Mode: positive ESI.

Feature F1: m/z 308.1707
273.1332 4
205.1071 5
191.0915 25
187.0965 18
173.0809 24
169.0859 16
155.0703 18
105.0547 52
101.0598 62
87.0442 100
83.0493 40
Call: Likely formula C13H22O7 ([M+NH4]+, ion C13H26NO7+). Eluted at 4.9 min.
Ranked candidates for C13H22O7 [M+NH4]+: COC(=O)CC(C)OC(=O)CC(C)OC(=O)CC(C)O 7%; 3-[3-(4-hydroxybutanoyloxy)pentanoyloxy]butanoic acid, CCC(CC(=O)OC(C)CC(=O)O)OC(=O)CCCO 4%; other 89%
Annotated peaks: m/z 83.0493 C5H7O+; m/z 87.0442 C4H7O2+; m/z 101.0598 C5H9O2+; m/z 105.0547 C4H9O3+; m/z 155.0703 C8H11O3+; m/z 169.0859 C9H13O3+; m/z 173.0809 C8H13O4+; m/z 187.0965 C9H15O4+; m/z 191.0915 C8H15O5+; m/z 205.1071 C9H17O5+; m/z 273.1332 C13H21O6+ (H2O + NH3 lost)

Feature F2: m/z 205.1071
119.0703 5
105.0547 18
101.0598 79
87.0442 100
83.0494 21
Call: Likely formula C9H16O5 ([M+H]+, ion C9H17O5+). Eluted at 4.9 min.
Ranked candidates for C9H16O5 [M+H]+: 3-(3-hydroxybutanoyloxy)pentanoic acid, CCC(CC(=O)O)OC(=O)CC(C)O 10%; other 90%
Annotated peaks: m/z 83.0494 C5H7O+; m/z 87.0442 C4H7O2+; m/z 101.0598 C5H9O2+; m/z 105.0547 C4H9O3+; m/z 119.0703 C5H11O3+ (C4H6O2 lost)

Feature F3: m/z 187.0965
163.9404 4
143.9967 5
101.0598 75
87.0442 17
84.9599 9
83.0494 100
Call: The ion is C9H15O4+. Eluted at 4.9 min.
Annotated peaks: m/z 83.0494 C5H7O+; m/z 87.0442 C4H7O2+; m/z 101.0598 C5H9O2+ (C4H6O2 lost)

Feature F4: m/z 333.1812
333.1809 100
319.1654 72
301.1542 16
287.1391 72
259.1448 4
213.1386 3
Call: Likely formula C18H24N2O4 ([M+H]+, ion C18H25N2O4+). Eluted at 4.9 min.
Annotated peaks: m/z 259.1448 C15H19N2O2+ (C3H6O2 lost); m/z 287.1391 C16H19N2O3+ (C2H6O lost); m/z 301.1542 C17H21N2O3+ (CH4O lost); m/z 319.1654 C17H23N2O4+ (CH2 lost); m/z 333.1809 precursor

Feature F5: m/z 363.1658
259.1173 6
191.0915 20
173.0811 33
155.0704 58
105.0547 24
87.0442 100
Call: The ion is C16H27O9+. Likely class: Carboxylic acids and derivatives. Eluted at 5.3 min.
Annotated peaks: m/z 87.0442 C4H7O2+; m/z 105.0547 C4H9O3+; m/z 155.0704 C8H11O3+; m/z 173.0811 C8H13O4+; m/z 191.0915 C8H15O5+; m/z 259.1173 C12H19O6+

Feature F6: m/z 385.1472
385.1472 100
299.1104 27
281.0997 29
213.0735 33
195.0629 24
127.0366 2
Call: Likely formula C16H26O9 ([M+Na]+, ion C16H26NaO9+). Likely class: Carboxylic acids and derivatives. Eluted at 5.3 min.
Ranked candidates for C16H26O9 [M+Na]+: CC(O)CC(=O)OC(C)CC(=O)OC(C)CC(=O)OC(C)CC(=O)O 50%; other 50%
Annotated peaks: m/z 127.0366 C4H8NaO3+; m/z 195.0629 C8H12NaO4+; m/z 213.0735 C8H14NaO5+; m/z 281.0997 C12H18NaO6+; m/z 299.1104 C12H20NaO7+ (C4H6O2 lost); m/z 385.1472 precursor

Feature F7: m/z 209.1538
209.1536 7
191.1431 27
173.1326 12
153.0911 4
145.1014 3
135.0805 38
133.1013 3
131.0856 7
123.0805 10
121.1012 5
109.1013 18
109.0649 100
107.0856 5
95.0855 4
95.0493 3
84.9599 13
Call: Likely formula C13H20O2 ([M+H]+, ion C13H21O2+). Eluted at 5.3 min.
Annotated peaks: m/z 107.0856 C8H11+; m/z 109.0649 C7H9O+; m/z 109.1013 C8H13+; m/z 121.1012 C9H13+ (C4H8O2 lost); m/z 123.0805 C8H11O+ (C5H10O lost); m/z 131.0856 C10H11+ (C3H10O2 lost); m/z 135.0805 C9H11O+ (C4H10O lost); m/z 173.1326 C13H17+ (2 H2O lost); m/z 191.1431 C13H19O+ (H2O lost); m/z 209.1536 precursor

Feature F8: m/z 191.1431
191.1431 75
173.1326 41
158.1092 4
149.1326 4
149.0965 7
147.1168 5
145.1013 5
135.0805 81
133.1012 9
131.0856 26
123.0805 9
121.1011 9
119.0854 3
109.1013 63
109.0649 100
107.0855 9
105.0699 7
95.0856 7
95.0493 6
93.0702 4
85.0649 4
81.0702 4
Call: The ion is C13H19O+. Eluted at 5.3 min.
Annotated peaks: m/z 81.0702 C6H9+; m/z 95.0493 C6H7O+ (C7H12 lost); m/z 95.0856 C7H11+ (C6H8O lost); m/z 105.0699 C8H9+ (C5H10O lost); m/z 107.0855 C8H11+ (C5H8O lost); m/z 109.0649 C7H9O+ (C6H10 lost); m/z 109.1013 C8H13+ (C5H6O lost); m/z 121.1011 C9H13+ (C4H6O lost); m/z 123.0805 C8H11O+ (C5H8 lost); m/z 131.0856 C10H11+ (C3H8O lost); m/z 133.1012 C10H13+ (C3H6O lost); m/z 135.0805 C9H11O+ (C4H8 lost); m/z 145.1013 C11H13+ (C2H6O lost); m/z 147.1168 C11H15+ (C2H4O lost); m/z 149.0965 C10H13O+ (C3H6 lost); m/z 149.1326 C11H17+ (C2H2O lost); m/z 173.1326 C13H17+ (H2O lost); m/z 191.1431 precursor

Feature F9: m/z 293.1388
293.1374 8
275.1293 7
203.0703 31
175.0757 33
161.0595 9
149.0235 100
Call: The ion is C16H21O5+. Eluted at 5.3 min.
Annotated peaks: m/z 149.0235 C8H5O3+; m/z 161.0595 C10H9O2+; m/z 175.0757 C11H11O2+; m/z 203.0703 C12H11O3+ (C4H10O2 lost); m/z 275.1293 C16H19O4+ (H2O lost); m/z 293.1374 precursor

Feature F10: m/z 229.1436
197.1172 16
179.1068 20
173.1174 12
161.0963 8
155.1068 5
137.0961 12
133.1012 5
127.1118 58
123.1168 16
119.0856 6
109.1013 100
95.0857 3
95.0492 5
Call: Likely formula C12H20O4 ([M+H]+, ion C12H21O4+). Likely class: Keto acids and derivatives. Eluted at 5.3 min.
Annotated peaks: m/z 95.0492 C6H7O+; m/z 109.1013 C8H13+; m/z 119.0856 C9H11+; m/z 123.1168 C9H15+; m/z 127.1118 C8H15O+; m/z 133.1012 C10H13+ (C2H8O4 lost); m/z 137.0961 C9H13O+ (C3H8O3 lost); m/z 155.1068 C9H15O2+ (C3H6O2 lost); m/z 161.0963 C11H13O+ (CH8O3 lost); m/z 173.1174 C9H17O3+ (C3H4O lost); m/z 179.1068 C11H15O2+ (CH6O2 lost); m/z 197.1172 C11H17O3+ (CH4O lost)

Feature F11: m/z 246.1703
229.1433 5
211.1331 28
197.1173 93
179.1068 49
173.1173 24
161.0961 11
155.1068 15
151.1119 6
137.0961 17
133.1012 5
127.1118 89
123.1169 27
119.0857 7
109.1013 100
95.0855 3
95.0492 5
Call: The ion is C12H24NO4+. Likely class: Keto acids and derivatives. Eluted at 5.4 min.
Annotated peaks: m/z 95.0492 C6H7O+; m/z 109.1013 C8H13+; m/z 119.0857 C9H11+; m/z 123.1169 C9H15+; m/z 127.1118 C8H15O+; m/z 133.1012 C10H13+; m/z 137.0961 C9H13O+; m/z 151.1119 C10H15O+ (C2H9NO3 lost); m/z 155.1068 C9H15O2+ (C3H9NO2 lost); m/z 161.0961 C11H13O+ (CH11NO3 lost); m/z 173.1173 C9H17O3+ (C3H7NO lost); m/z 179.1068 C11H15O2+ (CH9NO2 lost); m/z 197.1173 C11H17O3+ (CH7NO lost); m/z 211.1331 C12H19O3+ (H2O + NH3 lost); m/z 229.1433 C12H21O4+ (NH3 lost)

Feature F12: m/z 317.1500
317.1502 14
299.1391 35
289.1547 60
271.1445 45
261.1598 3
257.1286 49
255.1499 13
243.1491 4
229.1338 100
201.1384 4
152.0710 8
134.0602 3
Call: Likely formula C17H20N2O4 ([M+H]+, ion C17H21N2O4+). Likely class: Tetrapyrroles and derivatives. Eluted at 5.4 min.
Ranked candidates for C17H20N2O4 [M+H]+: CCC1=C(C)C(=O)NC1=Cc1[nH]c(C=O)c(CCC(=O)O)c1C (in silico) 11%; CCC1=C(C)C(=Cc2[nH]c(C=O)c(CCC(=O)O)c2C)NC1=O (in silico) 5%; other 84%
Annotated peaks: m/z 152.0710 C8H10NO2+; m/z 229.1338 C14H17N2O+ (C3H4O3 lost); m/z 243.1491 C15H19N2O+ (C2H2O3 lost); m/z 255.1499 C16H19N2O+ (CH2O3 lost); m/z 257.1286 C15H17N2O2+ (C2H4O2 lost); m/z 271.1445 C16H19N2O2+ (CH2O2 lost); m/z 289.1547 C16H21N2O3+ (CO lost); m/z 299.1391 C17H19N2O3+ (H2O lost); m/z 317.1502 precursor

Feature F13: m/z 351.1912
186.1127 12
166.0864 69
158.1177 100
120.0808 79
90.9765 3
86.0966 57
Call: Likely formula C18H26N2O5 ([M+H]+, ion C18H27N2O5+). Eluted at 5.4 min.
Ranked candidates for C18H26N2O5 [M+H]+: CCC(C)C(NC(=O)C(C)O)C(=O)NC(Cc1ccccc1)C(=O)O (in silico) 15%; CC(C)CC(NC(=O)C(C)O)C(=O)NC(Cc1ccccc1)C(=O)O (in silico) 3%; other 82%
Annotated peaks: m/z 86.0966 C5H12N+; m/z 120.0808 C8H10N+; m/z 158.1177 C8H16NO2+; m/z 166.0864 C9H12NO2+; m/z 186.1127 C9H16NO3+

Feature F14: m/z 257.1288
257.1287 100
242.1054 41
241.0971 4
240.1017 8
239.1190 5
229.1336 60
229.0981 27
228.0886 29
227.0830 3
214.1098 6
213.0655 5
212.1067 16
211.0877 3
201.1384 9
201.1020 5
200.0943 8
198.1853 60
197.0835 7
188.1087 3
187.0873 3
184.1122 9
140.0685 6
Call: The ion is C15H17N2O2+. May be an in-source fragment. Eluted at 5.4 min.
Annotated peaks: m/z 184.1122 C13H14N+ (C2H3NO2 lost); m/z 187.0873 C11H11N2O+ (C4H6O lost); m/z 197.0835 C13H11NO+•; m/z 200.0943 C12H12N2O+•; m/z 201.1020 C12H13N2O+ (C3H4O lost); m/z 201.1384 C13H17N2+ (C2O2 lost); m/z 211.0877 C13H11N2O+ (C2H6O lost); m/z 212.1067 C14H14NO+ (CH3NO lost); m/z 213.0655 C12H9N2O2+ (C3H8 lost); m/z 228.0886 C13H12N2O2+•; m/z 229.0981 C13H13N2O2+ (C2H4 lost); m/z 229.1336 C14H17N2O+ (CO lost); m/z 239.1190 C15H15N2O+ (H2O lost); m/z 240.1017 C15H14NO2+ (NH3 lost); m/z 241.0971 C14H13N2O2+ (CH4 lost); m/z 242.1054 C14H14N2O2+•; m/z 257.1287 precursor

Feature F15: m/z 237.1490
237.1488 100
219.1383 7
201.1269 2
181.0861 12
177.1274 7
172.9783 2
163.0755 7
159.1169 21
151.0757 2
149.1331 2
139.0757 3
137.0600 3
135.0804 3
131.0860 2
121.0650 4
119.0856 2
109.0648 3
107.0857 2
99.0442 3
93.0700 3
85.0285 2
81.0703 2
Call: The ion is C14H21O3+. Eluted at 5.5 min.
Annotated peaks: m/z 81.0703 C6H9+; m/z 85.0285 C4H5O2+; m/z 93.0700 C7H9+; m/z 99.0442 C5H7O2+; m/z 107.0857 C8H11+; m/z 109.0648 C7H9O+; m/z 119.0856 C9H11+; m/z 121.0650 C8H9O+; m/z 131.0860 C10H11+; m/z 135.0804 C9H11O+; m/z 137.0600 C8H9O2+; m/z 139.0757 C8H11O2+ (C6H10O lost); m/z 149.1331 C11H17+ (C3H4O3 lost); m/z 151.0757 C9H11O2+ (C5H10O lost); m/z 159.1169 C12H15+ (C2H6O3 lost); m/z 163.0755 C10H11O2+ (C4H10O lost); m/z 177.1274 C12H17O+ (C2H4O2 lost); m/z 181.0861 C10H13O3+ (C4H8 lost); m/z 201.1269 C14H17O+ (2 H2O lost); m/z 219.1383 C14H19O2+ (H2O lost); m/z 237.1488 precursor

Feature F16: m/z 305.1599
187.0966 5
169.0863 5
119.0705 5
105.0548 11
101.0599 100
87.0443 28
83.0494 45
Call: Likely formula C14H24O7 ([M+H]+, ion C14H25O7+). Eluted at 5.5 min.
Annotated peaks: m/z 83.0494 C5H7O+; m/z 87.0443 C4H7O2+; m/z 101.0599 C5H9O2+; m/z 105.0548 C4H9O3+; m/z 119.0705 C5H11O3+; m/z 169.0863 C9H13O3+; m/z 187.0966 C9H15O4+

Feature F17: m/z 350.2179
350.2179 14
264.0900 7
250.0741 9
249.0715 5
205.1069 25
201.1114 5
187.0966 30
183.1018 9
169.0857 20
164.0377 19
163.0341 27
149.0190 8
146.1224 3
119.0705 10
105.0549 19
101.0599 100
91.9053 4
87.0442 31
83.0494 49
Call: Likely formula C16H28O7 ([M+NH4]+, ion C16H32NO7+). Eluted at 5.5 min.
Annotated peaks: m/z 83.0494 C5H7O+; m/z 87.0442 C4H7O2+; m/z 101.0599 C5H9O2+; m/z 105.0549 C4H9O3+; m/z 119.0705 C5H11O3+; m/z 169.0857 C9H13O3+; m/z 183.1018 C10H15O3+; m/z 187.0966 C9H15O4+; m/z 201.1114 C10H17O4+; m/z 205.1069 C9H17O5+; m/z 350.2179 precursor

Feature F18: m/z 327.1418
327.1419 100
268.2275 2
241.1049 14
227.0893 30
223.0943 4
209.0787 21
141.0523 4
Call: Likely formula C14H24O7 ([M+Na]+, ion C14H24NaO7+). Eluted at 5.5 min.
Annotated peaks: m/z 141.0523 C5H10NaO3+; m/z 209.0787 C9H14NaO4+; m/z 223.0943 C10H16NaO4+; m/z 227.0893 C9H16NaO5+; m/z 241.1049 C10H18NaO5+ (C4H6O2 lost); m/z 327.1419 precursor

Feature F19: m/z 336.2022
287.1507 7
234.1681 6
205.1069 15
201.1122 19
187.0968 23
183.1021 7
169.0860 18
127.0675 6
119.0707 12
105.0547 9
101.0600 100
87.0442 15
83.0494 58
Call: Likely formula C15H26O7 ([M+NH4]+, ion C15H30NO7+). Eluted at 5.5 min.
Annotated peaks: m/z 83.0494 C5H7O+; m/z 87.0442 C4H7O2+; m/z 101.0600 C5H9O2+; m/z 105.0547 C4H9O3+; m/z 119.0707 C5H11O3+; m/z 169.0860 C9H13O3+; m/z 183.1021 C10H15O3+; m/z 187.0968 C9H15O4+; m/z 201.1122 C10H17O4+; m/z 205.1069 C9H17O5+

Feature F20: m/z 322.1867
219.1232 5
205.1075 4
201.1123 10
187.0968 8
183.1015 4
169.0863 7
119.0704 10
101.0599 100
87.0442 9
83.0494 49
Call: Likely formula C14H24O7 ([M+NH4]+, ion C14H28NO7+). Eluted at 5.6 min.
Annotated peaks: m/z 83.0494 C5H7O+; m/z 87.0442 C4H7O2+; m/z 101.0599 C5H9O2+; m/z 119.0704 C5H11O3+; m/z 169.0863 C9H13O3+; m/z 187.0968 C9H15O4+; m/z 201.1123 C10H17O4+; m/z 205.1075 C9H17O5+; m/z 219.1232 C10H19O5+

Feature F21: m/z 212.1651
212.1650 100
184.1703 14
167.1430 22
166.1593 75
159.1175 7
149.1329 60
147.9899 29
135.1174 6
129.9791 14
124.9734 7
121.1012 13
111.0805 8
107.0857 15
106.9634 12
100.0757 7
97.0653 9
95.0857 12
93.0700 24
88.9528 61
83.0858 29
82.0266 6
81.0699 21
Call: The ion is C12H22NO2+. Eluted at 5.7 min.
Ranked candidates: azacyclotridecane-2,13-dione, O=C1CCCCCCCCCCC(=O)N1 as [M+H]+ 16%; 12-amino-12-oxododecanoic acid, NC(=O)CCCCCCCCCCC(=O)O as [M+H-H2O]+ (in silico) 9%; other 75%
Annotated peaks: m/z 81.0699 C6H9+; m/z 83.0858 C6H11+; m/z 93.0700 C7H9+; m/z 95.0857 C7H11+; m/z 97.0653 C6H9O+; m/z 100.0757 C5H10NO+; m/z 107.0857 C8H11+; m/z 111.0805 C7H11O+; m/z 121.1012 C9H13+ (C3H9NO2 lost); m/z 135.1174 C10H15+ (C2H7NO2 lost); m/z 149.1329 C11H17+ (CH5NO2 lost); m/z 159.1175 C12H15+ (2 H2O + NH3 lost); m/z 166.1593 C11H20N+ (CH2O2 lost); m/z 167.1430 C11H19O+ (CH3NO lost); m/z 184.1703 C11H22NO+ (CO lost); m/z 212.1650 precursor

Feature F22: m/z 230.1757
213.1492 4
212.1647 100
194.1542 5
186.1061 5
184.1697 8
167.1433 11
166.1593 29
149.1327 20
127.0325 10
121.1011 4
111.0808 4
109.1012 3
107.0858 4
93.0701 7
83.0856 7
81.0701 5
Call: Likely formula C12H23NO3 ([M+H]+, ion C12H24NO3+). Eluted at 5.7 min.
Ranked candidates for C12H23NO3 [M+H]+: 12-amino-12-oxododecanoic acid, NC(=O)CCCCCCCCCCC(=O)O (in silico) 21%; other 79%
Annotated peaks: m/z 81.0701 C6H9+; m/z 83.0856 C6H11+; m/z 93.0701 C7H9+; m/z 107.0858 C8H11+; m/z 121.1011 C9H13+; m/z 149.1327 C11H17+ (CH7NO3 lost); m/z 166.1593 C11H20N+ (CH2O2 + H2O lost); m/z 167.1433 C11H19O+ (CH5NO2 lost); m/z 184.1697 C11H22NO+ (CH2O2 lost); m/z 194.1542 C12H20NO+ (2 H2O lost); m/z 212.1647 C12H22NO2+ (H2O lost)

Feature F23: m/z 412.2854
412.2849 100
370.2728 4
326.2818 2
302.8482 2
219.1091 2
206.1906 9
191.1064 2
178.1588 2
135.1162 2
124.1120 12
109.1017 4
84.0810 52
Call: The ion is C26H38NO3+. Eluted at 5.7 min.
Annotated peaks: m/z 84.0810 C5H10N+; m/z 109.1017 C8H13+; m/z 124.1120 C8H14N+; m/z 206.1906 C14H24N+; m/z 370.2728 C24H36NO2+ (C2H2O lost); m/z 412.2849 precursor

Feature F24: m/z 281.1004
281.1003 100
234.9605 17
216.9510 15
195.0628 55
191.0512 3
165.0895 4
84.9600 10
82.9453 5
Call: The ion is C12H18NaO6+. This ion alone may not settle the call. Eluted at 5.7 min.
Annotated peaks: m/z 165.0895 C8H14NaO2+; m/z 195.0628 C8H12NaO4+ (C4H6O2 lost); m/z 281.1003 precursor

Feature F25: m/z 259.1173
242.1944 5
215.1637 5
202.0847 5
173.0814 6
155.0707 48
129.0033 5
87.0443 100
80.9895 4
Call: The ion is C12H19O6+. Eluted at 5.7 min.
Ranked candidates: 4,8,12-trimethyl-1,5,9-trioxacyclododecane-2,6,10-trione, CC1CC(=O)OC(C)CC(=O)OC(C)CC(=O)O1 as [M+H]+ 19%; 3R-[3R-(3R-Hydroxybutyryloxy)-butyryloxy)buteric acid, CC(O)CC(=O)OC(C)CC(=O)OC(C)CC(=O)O as [M+H-H2O]+ 8%; other 73%
Annotated peaks: m/z 87.0443 C4H7O2+; m/z 155.0707 C8H11O3+; m/z 173.0814 C8H13O4+ (C4H6O2 lost)

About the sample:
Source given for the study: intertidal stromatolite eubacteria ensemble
Acquired on: Q Exactive
Preparation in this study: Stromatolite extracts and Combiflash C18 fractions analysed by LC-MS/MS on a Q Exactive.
Run details: setting: intertidal pool; material: stromatolite; flag: 7
Study: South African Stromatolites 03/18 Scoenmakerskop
